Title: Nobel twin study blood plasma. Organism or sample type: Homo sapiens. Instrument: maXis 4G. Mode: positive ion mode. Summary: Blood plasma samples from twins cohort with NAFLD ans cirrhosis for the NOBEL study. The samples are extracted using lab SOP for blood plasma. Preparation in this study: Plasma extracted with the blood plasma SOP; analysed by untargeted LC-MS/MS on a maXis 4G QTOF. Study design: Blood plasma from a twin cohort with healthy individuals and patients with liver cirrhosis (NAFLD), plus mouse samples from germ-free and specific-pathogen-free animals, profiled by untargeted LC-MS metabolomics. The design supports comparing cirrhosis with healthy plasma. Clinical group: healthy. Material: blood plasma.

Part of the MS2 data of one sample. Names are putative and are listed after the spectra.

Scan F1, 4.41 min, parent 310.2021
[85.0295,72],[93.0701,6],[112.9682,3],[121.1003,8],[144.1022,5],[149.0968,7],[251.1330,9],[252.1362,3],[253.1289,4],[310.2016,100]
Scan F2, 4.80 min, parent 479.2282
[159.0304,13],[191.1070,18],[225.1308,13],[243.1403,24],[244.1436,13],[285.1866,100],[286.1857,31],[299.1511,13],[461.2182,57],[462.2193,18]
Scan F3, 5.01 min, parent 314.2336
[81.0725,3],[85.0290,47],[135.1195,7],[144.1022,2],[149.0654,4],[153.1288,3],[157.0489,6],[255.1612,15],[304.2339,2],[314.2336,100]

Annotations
F1 (310.2021): Composition C17H28NO4+; not identified further. Class: Fatty Acyls. Confidence 0.99.
Annotated peaks: 85.0295: C4H5O2+; 93.0701: C7H9+; 144.1022: C7H14NO2+ loss of C10H14O2; 149.0968: C10H13O+ loss of C7H15NO3; 310.2016: C17H28NO4+ precursor
F2 (479.2282): Composition C25H35O9+; not identified further. Confidence 0.91.
Possible structures for C25H34O9 [M+H]+ (probability): 0.07 4-methoxy-17beta-estradiol 3-O-(beta-glucuronate), COc1c(OC2OC(C(=O)O)C(O)C(O)C2O)ccc2c1CCC1C2CCC2(C)C(O)CCC12; 0.06 2-methoxy-17beta-estradiol 3-O-(beta-glucuronate), COc1cc2c(cc1OC1OC(C(=O)O)C(O)C(O)C1O)CCC1C2CCC2(C)C(O)CCC12; 0.87 other
Annotated peaks: 159.0304: C6H7O5+; 191.1070: C12H15O2+; 243.1403: C16H19O2+; 285.1866: C19H25O2+ loss of C6H10O7; 299.1511: C15H23O6+ loss of C10H12O3; 461.2182: C25H33O8+ loss of H2O
F3 (314.2336): CAR 10:1, C17H31NO4, [M+H]+; acylcarnitine by its class-specific fragments.
Annotated peaks: 85.0290: C4H5O2+; 144.1022: C7H14NO2+ loss of C10H18O2; 153.1288: C10H17O+ loss of C7H15NO3; 255.1612: C14H23O4+ loss of C3H9N; 314.2336: C17H32NO4+ precursor
